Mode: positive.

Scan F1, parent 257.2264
257.226 999 precursor
161.132 268 C12H17+ loss of C7H12
147.117 266 C11H15+
175.148 175 C13H19+ loss of C6H10
135.117 164 C10H15+
109.101 144 C8H13+
95.085 144 C7H11+
149.132 137 C11H17+
121.101 106 C9H13+
83.086 96 C6H11+
The ion is C19H29+. Likely class: Steroids and steroid derivatives. Eluted at 267 s.
Candidates, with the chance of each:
  Androstane-3,17-diol, CC12CCC3C(CCC4CC(O)CCC43C)C1CCC2O as [M+H-2H2O]+, p=17%
  CC12CCCC1C1CC=C3CC(O)CCC3(C)C1CC2 as [M+H-H2O]+, p=9%
  CC12CCCC=C1CCC1C2CCC2(C)C(O)CCC12 as [M+H-H2O]+, p=9%
  other, p=65%

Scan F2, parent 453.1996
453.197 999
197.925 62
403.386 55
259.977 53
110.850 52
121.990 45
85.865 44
Unassigned. Eluted at 269 s.

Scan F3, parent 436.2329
117.054 999 C5H9O3+
209.117 946 C12H17O3+
135.080 531 C9H11O+
173.096 235 C12H13O+
251.128 200 C14H19O4+
210.121 68
354.757 47
102.988 44
354.961 43
180.920 42
Ion C23H34NO7+, likely [M+NH4]+ of C23H30O7; structure open. Likely class: Benzene and substituted derivatives. Eluted at 274 s.
Candidates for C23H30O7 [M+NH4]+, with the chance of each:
  CC(=O)OCC(O)COc1ccc(C(C)(C)c2ccc(OCC(O)CO)cc2)cc1 (in silico), p=20%
  CC(=O)OC(CO)COc1ccc(C(C)(C)c2ccc(OCC(O)CO)cc2)cc1 (in silico), p=4%
  other, p=76%

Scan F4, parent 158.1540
158.154 999 precursor
102.091 412 C5H12NO+ loss of C4H8
57.070 124 C4H9+
88.076 40 C4H10NO+ loss of C5H10
117.959 39
135.970 16
116.107 14
74.060 13
76.933 13
103.095 10
Ion C9H20NO+, likely [M+H]+ of C9H19NO; structure open. Eluted at 274 s.

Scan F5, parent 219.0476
141.000 999 C6H5O2S+ loss of C6H6
219.047 663 precursor
53.039 582 C4H5+
95.049 377 C6H7O+
172.953 41
81.070 32
145.102 30
77.039 23 C6H5+
120.060 23
51.023 23 C4H3+
Tentative: Diphenylsulfone (C12H10O2S, [M+H]+), c1ccc(S(=O)(=O)c2ccccc2)cc1, or a close isomer. Class: Benzenoids / Benzene and substituted derivatives. Eluted at 284 s.

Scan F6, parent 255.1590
195.138 999 C12H19O2+ loss of C2H4O2
109.101 170 C8H13+
151.148 143 C11H19+
149.132 140 C11H17+
139.075 114 C8H11O2+
57.070 102 C4H9+
167.143 87 C11H19O+ loss of C3H4O3
137.096 86 C9H13O+
196.141 78
255.159 75 precursor
Ion C14H23O4+, likely [M+H]+ of C14H22O4; structure open. Eluted at 286 s.

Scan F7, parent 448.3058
309.257 999 C23H33+
145.101 466 C11H13+
448.306 424 precursor
355.264 408 C24H35O2+ loss of C2H7NO3
337.252 278 C24H33O+
149.133 98 C11H17+
309.225 89
215.179 85 C16H23+
135.117 85 C10H15+
430.292 84
The ion is C26H42NO5+. Likely class: Steroids and steroid derivatives. Eluted at 286 s.

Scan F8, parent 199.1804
74.097 999 C4H12N+
117.959 549
100.075 290 C5H10NO+ loss of C6H13N
199.181 287 precursor
158.154 268 C9H20NO+ loss of C2H3N
135.970 223
139.075 202
116.961 118
83.086 75 C6H11+
111.080 66 C7H11O+ loss of C4H12N2
Ion C11H23N2O+, likely [M+H]+ of C11H22N2O; structure open. Likely class: Organic carbonic acids and derivatives. Eluted at 288 s.
Candidates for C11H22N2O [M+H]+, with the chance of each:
  3-cyclohexyl-1,1-diethylurea, CCN(CC)C(=O)NC1CCCCC1, p=38%
  other, p=62%

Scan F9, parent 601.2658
299.139 999 C17H19N2O3+
285.123 146 C16H17N2O3+
300.145 140
301.154 119 C17H21N2O3+
303.134 108 C16H19N2O4+
243.112 54 C14H15N2O2+
82.073 32
510.151 31
301.115 30
362.728 30
Ion C33H37N4O7+, likely [M+H]+ of C33H36N4O7; structure open. Likely class: Tetrapyrroles and derivatives. Eluted at 289 s.

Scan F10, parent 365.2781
365.277 999 precursor
307.272 644 C17H36N2NaO+ loss of C2H2O2
262.214 498 C15H29NNaO+
126.052 487 C4H9NNaO2+
240.232 336 C15H30NO+
319.143 192
301.132 156
69.045 128 C3H5N2+
355.983 32
93.122 31
Lauramidopropyl betaine, CCCCCCCCCCCC(=O)NCCC[N+](C)(C)CC(=O)[O-] or a close isomer (C19H38N2O3, [M+Na]+). Eluted at 293 s.
Candidates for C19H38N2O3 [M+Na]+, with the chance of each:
  Lauramidopropyl betaine, CCCCCCCCCCCC(=O)NCCC[N+](C)(C)CC(=O)[O-], p=92%
  other, p=8%

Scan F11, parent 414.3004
76.040 999 C2H6NO2+
414.301 940 precursor
339.268 561 C24H35O+ loss of C2H5NO2
201.164 498 C15H21+
158.081 480 C7H12NO3+
321.258 430 C24H33+ loss of C2H7NO3
215.179 420 C16H23+
147.116 392 C11H15+
135.117 381 C10H15+
175.148 378 C13H19+
The ion is C26H40NO3+. Likely class: Steroids and steroid derivatives. Eluted at 300 s.

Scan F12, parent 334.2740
334.274 999 precursor
316.263 403 C21H34NO+ loss of H2O
288.269 39 C20H34N+ loss of CH2O2
288.234 38
180.219 27
The ion is C21H36NO2+. Eluted at 309 s.

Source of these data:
Source: Homo sapiens
Mass spectrometer: Q Exactive
Study design: Human blood plasma metabolomics from healthy volunteers studied under sleep conditions: baseline versus sleep-deprived/restricted (SCD) across two visits. Plasma was sampled at several times of day.
Preparation in this study: Plasma extracted with methanol-water (4:1) with sulfa-drug internal standards; reverse-phase C18 LC-MS/MS on Q Exactive, positive electrospray.
Material: blood plasma
Extract: methanol-water (4:1)
Time: Visit1
Sampling clock time: 11:15
Clinical group: sleep deprivation
Method: C18 positive mode Q Exactive
Title: ONR Primary - Human-Plasma
Keywords: GNPS, metabolomics, sleep, humans
